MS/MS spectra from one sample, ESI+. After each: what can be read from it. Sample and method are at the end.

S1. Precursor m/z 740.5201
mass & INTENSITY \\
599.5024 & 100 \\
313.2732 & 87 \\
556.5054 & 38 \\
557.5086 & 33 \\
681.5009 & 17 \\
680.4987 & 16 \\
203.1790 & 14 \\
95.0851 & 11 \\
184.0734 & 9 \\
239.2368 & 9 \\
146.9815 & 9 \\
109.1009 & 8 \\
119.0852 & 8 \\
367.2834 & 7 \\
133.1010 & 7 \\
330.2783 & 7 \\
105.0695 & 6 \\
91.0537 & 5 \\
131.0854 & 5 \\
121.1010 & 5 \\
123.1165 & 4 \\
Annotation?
The ion is C41H75NO8P+. Likely class: Glycerophospholipids. (p = 1.00). tR 1162 s.
Fragment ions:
- 91.0537 C7H7+
- 95.0851 C7H11+
- 105.0695 C8H9+
- 109.1009 C8H13+
- 119.0852 C9H11+
- 121.1010 C9H13+
- 123.1165 C9H15+
- 131.0854 C10H11+
- 133.1010 C10H13+
- 184.0734 C5H15NO4P+
- 203.1790 C15H23+
- 239.2368 C16H31O+
- 313.2732 C19H37O3+
- 330.2783 C22H36NO+
- 367.2834 C22H39O4+
- 556.5054 C37H66NO2+
- 599.5024 C39H67O4+
- 680.4987 C39H71NO6P+

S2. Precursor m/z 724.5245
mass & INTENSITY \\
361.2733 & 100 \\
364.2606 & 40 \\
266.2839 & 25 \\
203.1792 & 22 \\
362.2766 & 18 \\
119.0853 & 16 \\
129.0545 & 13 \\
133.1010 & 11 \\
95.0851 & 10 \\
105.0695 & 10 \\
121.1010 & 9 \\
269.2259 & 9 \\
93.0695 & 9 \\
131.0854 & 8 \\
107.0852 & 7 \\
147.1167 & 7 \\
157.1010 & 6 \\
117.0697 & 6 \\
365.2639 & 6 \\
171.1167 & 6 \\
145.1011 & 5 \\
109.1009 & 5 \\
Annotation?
The ion is C41H75NO7P+. Likely class: Glycerophospholipids. (p = 1.00). tR 1212 s.
Fragment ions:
- 93.0695 C7H9+
- 95.0851 C7H11+
- 105.0695 C8H9+
- 107.0852 C8H11+
- 109.1009 C8H13+
- 117.0697 C9H9+
- 119.0853 C9H11+
- 121.1010 C9H13+
- 129.0545 C6H9O3+
- 131.0854 C10H11+
- 133.1010 C10H13+
- 145.1011 C11H13+
- 147.1167 C11H15+
- 157.1010 C12H13+
- 171.1167 C13H15+
- 203.1792 C15H23+
- 266.2839 C18H36N+
- 269.2259 C20H29+
- 361.2733 C23H37O3+
- 364.2606 C18H39NO4P+

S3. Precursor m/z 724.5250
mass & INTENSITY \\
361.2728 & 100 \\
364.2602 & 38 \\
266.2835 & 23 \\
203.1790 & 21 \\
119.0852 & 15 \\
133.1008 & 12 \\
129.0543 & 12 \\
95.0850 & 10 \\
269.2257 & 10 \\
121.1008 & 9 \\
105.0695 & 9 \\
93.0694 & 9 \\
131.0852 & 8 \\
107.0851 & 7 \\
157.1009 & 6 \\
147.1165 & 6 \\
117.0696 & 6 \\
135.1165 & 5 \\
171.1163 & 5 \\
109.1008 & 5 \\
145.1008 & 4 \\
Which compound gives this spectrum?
The ion is C41H75NO7P+. Likely class: Glycerophospholipids. (p = 1.00). tR 1220 s.
Fragment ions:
- 93.0694 C7H9+
- 95.0850 C7H11+
- 105.0695 C8H9+
- 107.0851 C8H11+
- 109.1008 C8H13+
- 117.0696 C9H9+
- 119.0852 C9H11+
- 121.1008 C9H13+
- 129.0543 C6H9O3+
- 131.0852 C10H11+
- 133.1008 C10H13+
- 135.1165 C10H15+
- 145.1008 C11H13+
- 147.1165 C11H15+
- 157.1009 C12H13+
- 171.1163 C13H15+
- 203.1790 C15H23+
- 266.2835 C18H36N+
- 269.2257 C20H29+
- 361.2728 C23H37O3+
- 364.2602 C18H39NO4P+

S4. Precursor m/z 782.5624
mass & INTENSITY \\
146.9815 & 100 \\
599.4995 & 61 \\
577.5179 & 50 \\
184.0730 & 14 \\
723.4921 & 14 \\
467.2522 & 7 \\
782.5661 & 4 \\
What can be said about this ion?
[M+Na]+ of PC 34:1, C42H82NO8P. (p = 0.97). tR 1226 s.
Fragment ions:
- 146.9815 C2H5NaO4P+
- 467.2522 C23H41NaO6P+
- 577.5179 C37H69O4+
- 723.4921 C39H73NaO8P+
- 782.5661 C42H82NNaO8P+ precursor

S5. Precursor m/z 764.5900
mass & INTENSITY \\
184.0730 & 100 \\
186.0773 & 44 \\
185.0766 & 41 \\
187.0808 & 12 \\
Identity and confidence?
Unknown. tR 1231 s.

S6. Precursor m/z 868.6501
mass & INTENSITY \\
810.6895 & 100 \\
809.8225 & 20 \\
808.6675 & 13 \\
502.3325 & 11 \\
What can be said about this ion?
Not annotated. tR 1251 s.

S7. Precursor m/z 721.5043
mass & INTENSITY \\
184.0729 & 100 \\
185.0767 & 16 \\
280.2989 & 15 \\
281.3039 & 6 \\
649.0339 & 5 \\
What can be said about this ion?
Unassigned. tR 1269 s.

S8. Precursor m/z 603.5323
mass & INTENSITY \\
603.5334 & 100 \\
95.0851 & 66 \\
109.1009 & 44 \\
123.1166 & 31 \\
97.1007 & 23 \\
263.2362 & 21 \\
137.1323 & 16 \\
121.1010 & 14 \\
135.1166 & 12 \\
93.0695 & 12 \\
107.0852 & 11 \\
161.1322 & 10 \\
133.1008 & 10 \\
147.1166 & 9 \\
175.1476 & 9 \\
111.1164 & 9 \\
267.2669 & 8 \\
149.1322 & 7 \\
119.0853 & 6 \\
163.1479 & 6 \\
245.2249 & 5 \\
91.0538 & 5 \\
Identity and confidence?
Likely formula C39H72O5 ([M+H-H2O]+, ion C39H71O4+). Likely class: Glycerolipids. (p = 0.92). tR 1288 s.
Fragment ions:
- 91.0538 C7H7+
- 93.0695 C7H9+
- 95.0851 C7H11+
- 97.1007 C7H13+
- 107.0852 C8H11+
- 109.1009 C8H13+
- 111.1164 C8H15+
- 119.0853 C9H11+
- 121.1010 C9H13+
- 123.1166 C9H15+
- 133.1008 C10H13+
- 135.1166 C10H15+
- 137.1323 C10H17+
- 147.1166 C11H15+
- 149.1322 C11H17+
- 161.1322 C12H17+
- 163.1479 C12H19+
- 175.1476 C13H19+
- 245.2249 C18H29+
- 263.2362 C18H31O+
- 267.2669 C18H35O+
- 603.5334 C39H71O4+ precursor

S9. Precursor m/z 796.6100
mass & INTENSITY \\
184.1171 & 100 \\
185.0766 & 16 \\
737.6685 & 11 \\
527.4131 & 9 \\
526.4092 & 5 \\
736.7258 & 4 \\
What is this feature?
No annotation. tR 1294 s.

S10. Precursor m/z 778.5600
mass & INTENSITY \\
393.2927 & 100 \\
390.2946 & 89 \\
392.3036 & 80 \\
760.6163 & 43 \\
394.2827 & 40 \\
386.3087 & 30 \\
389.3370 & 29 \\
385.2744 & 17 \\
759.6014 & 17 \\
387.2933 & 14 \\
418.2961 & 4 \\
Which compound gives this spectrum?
Unassigned. tR 1297 s.

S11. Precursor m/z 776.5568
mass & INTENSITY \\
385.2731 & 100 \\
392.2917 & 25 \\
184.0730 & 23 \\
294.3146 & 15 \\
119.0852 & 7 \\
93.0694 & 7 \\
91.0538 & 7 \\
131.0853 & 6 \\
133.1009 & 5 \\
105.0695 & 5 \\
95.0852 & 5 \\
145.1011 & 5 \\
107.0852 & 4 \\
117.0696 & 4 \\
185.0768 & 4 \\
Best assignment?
The ion is C45H79NO7P+. Likely class: Glycerophospholipids. (p = 1.00). tR 1300 s.
Fragment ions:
- 91.0538 C7H7+
- 93.0694 C7H9+
- 95.0852 C7H11+
- 105.0695 C8H9+
- 107.0852 C8H11+
- 117.0696 C9H9+
- 119.0852 C9H11+
- 131.0853 C10H11+
- 133.1009 C10H13+
- 145.1011 C11H13+
- 184.0730 C5H15NO4P+
- 294.3146 C20H40N+
- 385.2731 C25H37O3+
- 392.2917 C20H43NO4P+

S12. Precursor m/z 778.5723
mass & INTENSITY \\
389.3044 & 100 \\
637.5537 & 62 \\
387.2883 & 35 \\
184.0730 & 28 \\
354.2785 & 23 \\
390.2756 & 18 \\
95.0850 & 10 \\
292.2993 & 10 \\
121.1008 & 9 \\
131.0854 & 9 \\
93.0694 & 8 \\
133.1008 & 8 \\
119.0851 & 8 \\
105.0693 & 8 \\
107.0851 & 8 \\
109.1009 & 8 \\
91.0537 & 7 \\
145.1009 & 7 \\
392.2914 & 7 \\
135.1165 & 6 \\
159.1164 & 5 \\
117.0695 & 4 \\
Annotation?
The ion is C45H81NO7P+. Likely class: Glycerophospholipids. (p = 1.00). tR 1308 s.
Fragment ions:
- 91.0537 C7H7+
- 93.0694 C7H9+
- 95.0850 C7H11+
- 105.0693 C8H9+
- 107.0851 C8H11+
- 109.1009 C8H13+
- 117.0695 C9H9+
- 119.0851 C9H11+
- 121.1008 C9H13+
- 131.0854 C10H11+
- 133.1008 C10H13+
- 135.1165 C10H15+
- 145.1009 C11H13+
- 159.1164 C12H15+
- 184.0730 C5H15NO4P+
- 292.2993 C20H38N+
- 354.2785 C24H36NO+
- 387.2883 C25H39O3+
- 389.3044 C25H41O3+
- 390.2756 C20H41NO4P+
- 392.2914 C20H43NO4P+
- 637.5537 C43H73O3+

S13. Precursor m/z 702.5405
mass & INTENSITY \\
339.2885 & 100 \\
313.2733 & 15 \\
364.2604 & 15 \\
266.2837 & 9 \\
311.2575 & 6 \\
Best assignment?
Likely formula C39H76NO7P ([M+H]+, ion C39H77NO7P+). Likely class: Glycerophospholipids. (p = 0.99). tR 1310 s.
Fragment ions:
- 266.2837 C18H36N+
- 311.2575 C19H35O3+
- 313.2733 C19H37O3+
- 339.2885 C21H39O3+
- 364.2604 C18H39NO4P+

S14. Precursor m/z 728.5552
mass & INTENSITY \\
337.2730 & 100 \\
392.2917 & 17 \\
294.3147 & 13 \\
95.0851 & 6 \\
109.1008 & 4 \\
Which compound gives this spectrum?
The ion is C41H79NO7P+. Likely class: Glycerophospholipids. (p = 1.00). tR 1327 s.
Fragment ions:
- 95.0851 C7H11+
- 109.1008 C8H13+
- 294.3147 C20H40N+
- 337.2730 C21H37O3+
- 392.2917 C20H43NO4P+

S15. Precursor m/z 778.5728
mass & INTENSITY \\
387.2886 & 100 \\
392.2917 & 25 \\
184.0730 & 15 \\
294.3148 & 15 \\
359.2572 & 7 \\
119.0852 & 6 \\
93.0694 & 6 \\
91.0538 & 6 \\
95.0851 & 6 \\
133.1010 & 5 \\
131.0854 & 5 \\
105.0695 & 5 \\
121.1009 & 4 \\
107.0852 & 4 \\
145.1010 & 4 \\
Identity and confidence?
The ion is C45H81NO7P+. Likely class: Glycerophospholipids. (p = 1.00). tR 1345 s.
Fragment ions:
- 91.0538 C7H7+
- 93.0694 C7H9+
- 95.0851 C7H11+
- 105.0695 C8H9+
- 107.0852 C8H11+
- 119.0852 C9H11+
- 121.1009 C9H13+
- 131.0854 C10H11+
- 133.1010 C10H13+
- 145.1010 C11H13+
- 184.0730 C5H15NO4P+
- 294.3148 C20H40N+
- 359.2572 C23H35O3+
- 387.2886 C25H39O3+
- 392.2917 C20H43NO4P+

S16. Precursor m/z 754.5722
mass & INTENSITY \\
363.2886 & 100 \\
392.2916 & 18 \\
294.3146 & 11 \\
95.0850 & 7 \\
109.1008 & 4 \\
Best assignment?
The ion is C43H81NO7P+. Likely class: Glycerophospholipids. (p = 1.00). tR 1349 s.
Fragment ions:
- 95.0850 C7H11+
- 109.1008 C8H13+
- 294.3146 C20H40N+
- 363.2886 C23H39O3+
- 392.2916 C20H43NO4P+

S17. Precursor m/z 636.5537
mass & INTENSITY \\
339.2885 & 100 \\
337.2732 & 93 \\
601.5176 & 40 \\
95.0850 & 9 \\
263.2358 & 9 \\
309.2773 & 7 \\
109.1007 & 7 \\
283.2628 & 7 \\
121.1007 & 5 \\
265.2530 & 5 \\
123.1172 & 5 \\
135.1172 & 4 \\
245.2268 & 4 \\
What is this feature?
Level 3: DG 18:1_18:2 | C39H70O5 | [M+NH4]+. Chain lengths come from the fragments; sn-positions and double-bond positions are open. tR 1351 s.
Fragment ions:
- 95.0850 C7H11+
- 109.1007 C8H13+
- 121.1007 C9H13+
- 123.1172 C9H15+
- 135.1172 C10H15+
- 263.2358 C18H31O+
- 265.2530 C18H33O+
- 283.2628 C18H35O2+
- 309.2773 C20H37O2+
- 337.2732 C21H37O3+
- 339.2885 C21H39O3+
- 601.5176 C39H69O4+

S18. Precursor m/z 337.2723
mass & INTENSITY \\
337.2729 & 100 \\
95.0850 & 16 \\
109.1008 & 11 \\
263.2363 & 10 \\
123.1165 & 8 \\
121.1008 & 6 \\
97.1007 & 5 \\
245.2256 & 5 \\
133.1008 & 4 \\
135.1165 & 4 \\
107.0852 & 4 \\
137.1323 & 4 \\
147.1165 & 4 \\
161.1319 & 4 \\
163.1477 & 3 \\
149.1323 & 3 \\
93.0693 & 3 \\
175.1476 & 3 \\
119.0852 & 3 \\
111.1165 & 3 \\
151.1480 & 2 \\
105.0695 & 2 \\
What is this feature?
The ion is C21H37O3+. (p = 1.00). tR 1355 s.
Fragment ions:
- 93.0693 C7H9+
- 95.0850 C7H11+
- 97.1007 C7H13+
- 105.0695 C8H9+
- 107.0852 C8H11+
- 109.1008 C8H13+
- 111.1165 C8H15+
- 119.0852 C9H11+
- 121.1008 C9H13+
- 123.1165 C9H15+
- 133.1008 C10H13+
- 135.1165 C10H15+
- 137.1323 C10H17+
- 147.1165 C11H15+
- 149.1323 C11H17+
- 151.1480 C11H19+
- 161.1319 C12H17+
- 163.1477 C12H19+
- 175.1476 C13H19+
- 245.2256 C18H29+
- 263.2363 C18H31O+
- 337.2729 C21H37O3+ precursor

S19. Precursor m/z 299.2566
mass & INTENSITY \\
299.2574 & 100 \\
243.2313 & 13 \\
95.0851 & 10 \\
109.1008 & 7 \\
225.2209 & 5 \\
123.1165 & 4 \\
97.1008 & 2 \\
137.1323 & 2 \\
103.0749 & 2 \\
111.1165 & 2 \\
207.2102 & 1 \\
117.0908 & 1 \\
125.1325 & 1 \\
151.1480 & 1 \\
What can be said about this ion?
The ion is C18H35O3+. Likely class: Glycerolipids. (p = 0.99). tR 1366 s.
Fragment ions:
- 95.0851 C7H11+
- 97.1008 C7H13+
- 103.0749 C5H11O2+
- 109.1008 C8H13+
- 111.1165 C8H15+
- 117.0908 C6H13O2+
- 123.1165 C9H15+
- 125.1325 C9H17+
- 137.1323 C10H17+
- 151.1480 C11H19+
- 207.2102 C15H27+
- 225.2209 C15H29O+
- 243.2313 C15H31O2+
- 299.2574 C18H35O3+ precursor

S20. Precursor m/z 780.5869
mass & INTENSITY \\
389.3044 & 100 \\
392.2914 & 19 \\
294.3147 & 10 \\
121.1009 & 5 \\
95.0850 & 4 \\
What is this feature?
The ion is C45H83NO7P+. Likely class: Glycerophospholipids. (p = 1.00). tR 1367 s.
Fragment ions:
- 95.0850 C7H11+
- 121.1009 C9H13+
- 294.3147 C20H40N+
- 389.3044 C25H41O3+
- 392.2914 C20H43NO4P+

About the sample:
Sample origin: Homo sapiens
MS platform: LTQ Velos ETD
Study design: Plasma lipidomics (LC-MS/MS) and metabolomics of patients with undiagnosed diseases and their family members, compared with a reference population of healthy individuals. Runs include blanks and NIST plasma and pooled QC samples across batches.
Material: blood plasma
Method: LC-MS/MS lipidomics, positive mode
Study: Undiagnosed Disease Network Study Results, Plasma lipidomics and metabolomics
